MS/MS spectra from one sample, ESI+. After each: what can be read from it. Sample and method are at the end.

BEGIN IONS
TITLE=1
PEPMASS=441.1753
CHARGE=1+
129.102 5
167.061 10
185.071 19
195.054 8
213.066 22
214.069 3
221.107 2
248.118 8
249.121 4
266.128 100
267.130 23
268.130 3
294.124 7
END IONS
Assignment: Ion C22H25N4O6+, likely [M+H]+ of C22H24N4O6; structure open. Class: Carboxylic acids and derivatives. (p = 0.97). Elutes at 5.0 min.
Possible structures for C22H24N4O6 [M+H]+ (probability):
0.22 CC(C)C(NC(=O)c1cc2c(cn1)[nH]c1ccccc12)C(=O)NC(CCC(=O)O)C(=O)O (in silico)
0.78 none of these
Annotated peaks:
m/z 129.102 C6H13N2O+
m/z 167.061 C11H7N2+
m/z 185.071 C11H9N2O+
m/z 195.054 C12H7N2O+
m/z 213.066 C12H9N2O2+
m/z 248.118 C16H14N3+
m/z 266.128 C16H16N3O+
m/z 294.124 C17H16N3O2+

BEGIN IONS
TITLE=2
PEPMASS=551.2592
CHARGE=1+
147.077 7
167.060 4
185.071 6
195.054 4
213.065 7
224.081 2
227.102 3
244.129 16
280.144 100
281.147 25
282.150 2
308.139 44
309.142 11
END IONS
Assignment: Ion C28H35N6O6+, likely [M+H]+ of C28H34N6O6; structure open. Class: Carboxylic acids and derivatives. (p = 0.95). Elutes at 5.1 min.
Annotated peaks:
m/z 147.077 C5H11N2O3+
m/z 185.071 C11H9N2O+
m/z 213.065 C12H9N2O2+
m/z 244.129 C10H18N3O4+

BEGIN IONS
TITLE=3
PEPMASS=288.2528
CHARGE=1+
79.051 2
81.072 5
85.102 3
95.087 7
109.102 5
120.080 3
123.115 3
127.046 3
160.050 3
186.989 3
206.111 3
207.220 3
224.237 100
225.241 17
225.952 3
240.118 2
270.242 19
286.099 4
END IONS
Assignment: Ion C16H34NO3+, likely [M+H]+ of C16H33NO3; structure open. (p = 0.93). Elutes at 5.3 min.
Possible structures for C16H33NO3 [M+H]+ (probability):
0.08 CCCCCCCCCCCCCC(O)C(N)C(=O)O (in silico)
0.05 NC(CCCCCCCCCCCCCCO)C(=O)O (in silico)
0.87 none of these
Annotated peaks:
m/z 81.072 C6H9+
m/z 95.087 C7H11+
m/z 109.102 C8H13+
m/z 224.237 C15H30N+ (CH2O2 + H2O lost)
m/z 270.242 C16H32NO2+ (H2O lost)

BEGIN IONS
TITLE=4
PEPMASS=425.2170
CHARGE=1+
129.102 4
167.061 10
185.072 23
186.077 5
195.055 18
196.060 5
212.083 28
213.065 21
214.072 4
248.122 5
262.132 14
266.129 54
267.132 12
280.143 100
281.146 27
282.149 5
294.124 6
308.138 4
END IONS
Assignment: Ion C23H29N4O4+, likely [M+H]+ of C23H28N4O4; structure open. Class: Carboxylic acids and derivatives. (p = 0.98). Elutes at 6.1 min.
Possible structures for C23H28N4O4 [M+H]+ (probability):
0.22 CC(C)CC(NC(=O)c1cc2c(cn1)[nH]c1ccccc12)C(=O)NC(C(=O)O)C(C)C
0.19 CCC(C)C(NC(=O)c1cc2c(cn1)[nH]c1ccccc12)C(=O)NC(C(=O)O)C(C)C
0.59 none of these
Annotated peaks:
m/z 167.061 C11H7N2+
m/z 185.072 C11H9N2O+
m/z 195.055 C12H7N2O+
m/z 212.083 C12H10N3O+
m/z 213.065 C12H9N2O2+
m/z 262.132 C17H16N3+
m/z 266.129 C16H16N3O+
m/z 280.143 C17H18N3O+
m/z 294.124 C17H16N3O2+
m/z 308.138 C18H18N3O2+

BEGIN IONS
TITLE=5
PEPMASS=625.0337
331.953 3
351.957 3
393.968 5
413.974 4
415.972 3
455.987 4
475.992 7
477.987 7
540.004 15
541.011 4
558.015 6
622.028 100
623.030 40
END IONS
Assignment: Not annotated. Elutes at 6.2 min.

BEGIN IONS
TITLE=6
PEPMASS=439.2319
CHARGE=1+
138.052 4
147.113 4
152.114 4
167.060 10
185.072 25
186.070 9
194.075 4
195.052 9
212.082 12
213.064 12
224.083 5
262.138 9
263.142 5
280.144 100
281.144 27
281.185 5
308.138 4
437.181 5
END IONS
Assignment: Ion C24H31N4O4+, likely [M+H]+ of C24H30N4O4; structure open. Class: Carboxylic acids and derivatives. (p = 0.94). Elutes at 6.3 min.
Annotated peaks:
m/z 147.113 C6H15N2O2+
m/z 167.060 C11H7N2+
m/z 185.072 C11H9N2O+
m/z 195.052 C7H7N4O3+
m/z 212.082 C12H10N3O+
m/z 224.083 C13H10N3O+
m/z 280.144 C17H18N3O+
m/z 281.185 C15H25N2O3+

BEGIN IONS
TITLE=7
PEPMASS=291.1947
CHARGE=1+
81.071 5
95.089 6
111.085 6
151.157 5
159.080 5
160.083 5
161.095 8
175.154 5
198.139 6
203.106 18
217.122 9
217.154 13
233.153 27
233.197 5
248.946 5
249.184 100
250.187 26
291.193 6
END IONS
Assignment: The ion is C18H27O3+. (p = 0.97). Elutes at 6.4 min.
Annotated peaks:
m/z 81.071 C6H9+
m/z 159.080 C11H11O+
m/z 161.095 C11H13O+
m/z 203.106 C13H15O2+ (C5H12O lost)
m/z 217.122 C14H17O2+ (C4H10O lost)
m/z 233.153 C15H21O2+ (C3H6O lost)
m/z 249.184 C16H25O2+ (C2H2O lost)
m/z 291.193 precursor

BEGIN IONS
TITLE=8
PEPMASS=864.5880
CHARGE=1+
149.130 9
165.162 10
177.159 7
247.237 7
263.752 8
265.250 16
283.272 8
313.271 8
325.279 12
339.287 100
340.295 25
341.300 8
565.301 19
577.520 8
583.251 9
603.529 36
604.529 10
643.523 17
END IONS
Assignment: Level 3: SQDG 18:1_18:1 | C45H82O12S | [M+NH4]+. Elutes at 8.9 min.
Annotated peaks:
m/z 313.271 C19H37O3+
m/z 339.287 C21H39O3+
m/z 565.301 C27H49O10S+
m/z 577.520 C37H69O4+
m/z 603.529 C39H71O4+

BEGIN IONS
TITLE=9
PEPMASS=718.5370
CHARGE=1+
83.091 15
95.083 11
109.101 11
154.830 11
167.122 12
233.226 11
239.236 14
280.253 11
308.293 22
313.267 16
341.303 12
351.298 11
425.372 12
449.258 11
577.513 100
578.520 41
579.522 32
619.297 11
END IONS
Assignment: phosphatidylethanolamine; PE 34:1; C39H76NO8P; [M+H]+. Elutes at 9.0 min.
Annotated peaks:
m/z 109.101 C8H13+
m/z 233.226 C17H29+
m/z 239.236 C16H31O+
m/z 308.293 C20H38NO+
m/z 341.303 C21H41O3+

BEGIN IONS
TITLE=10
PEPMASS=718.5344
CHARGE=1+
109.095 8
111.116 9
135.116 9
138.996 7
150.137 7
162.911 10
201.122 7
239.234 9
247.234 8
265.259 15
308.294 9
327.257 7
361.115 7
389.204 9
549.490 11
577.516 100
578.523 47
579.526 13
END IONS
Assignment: PE 34:1, C39H76NO8P, [M+H]+; phosphatidylethanolamine by its class-specific fragments. Only the total of carbons and double bonds is known. Elutes at 9.1 min.
Annotated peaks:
m/z 111.116 C8H15+
m/z 135.116 C10H15+
m/z 308.294 C20H38NO+
m/z 549.490 C35H65O4+
m/z 577.516 C37H69O4+
m/z 578.523 C33H73NO4P+

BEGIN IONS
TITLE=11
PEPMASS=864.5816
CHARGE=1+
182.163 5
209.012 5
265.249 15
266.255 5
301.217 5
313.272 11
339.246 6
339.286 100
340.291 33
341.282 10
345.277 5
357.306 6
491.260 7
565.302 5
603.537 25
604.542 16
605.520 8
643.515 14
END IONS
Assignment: Lipid: SQDG 18:1_18:1 (C45H82O12S, [M+NH4]+). Elutes at 9.1 min.
Annotated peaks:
m/z 209.012 C6H9O6S+
m/z 313.272 C19H37O3+
m/z 339.286 C21H39O3+
m/z 341.282 C24H37O+
m/z 345.277 C23H37O2+
m/z 565.302 C27H49O10S+
m/z 604.542 C42H70NO+
m/z 643.515 C37H71O8+

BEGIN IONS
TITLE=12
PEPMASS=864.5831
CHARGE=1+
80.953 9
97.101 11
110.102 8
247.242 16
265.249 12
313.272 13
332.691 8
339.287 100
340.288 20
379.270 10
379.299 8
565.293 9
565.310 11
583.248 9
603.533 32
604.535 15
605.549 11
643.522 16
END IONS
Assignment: Lipid: SQDG 18:1_18:1 (C45H82O12S, [M+NH4]+). Elutes at 9.2 min.
Annotated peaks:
m/z 97.101 C7H13+
m/z 247.242 C18H31+
m/z 313.272 C19H37O3+
m/z 339.287 C21H39O3+
m/z 605.549 C39H73O4+

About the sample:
Source given for the study: environmental samples
Instrument: maXis
Preparation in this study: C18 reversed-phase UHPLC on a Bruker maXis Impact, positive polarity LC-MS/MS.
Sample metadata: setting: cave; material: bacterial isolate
Title: Cave Bacteria Metabolic Profiling
Accession: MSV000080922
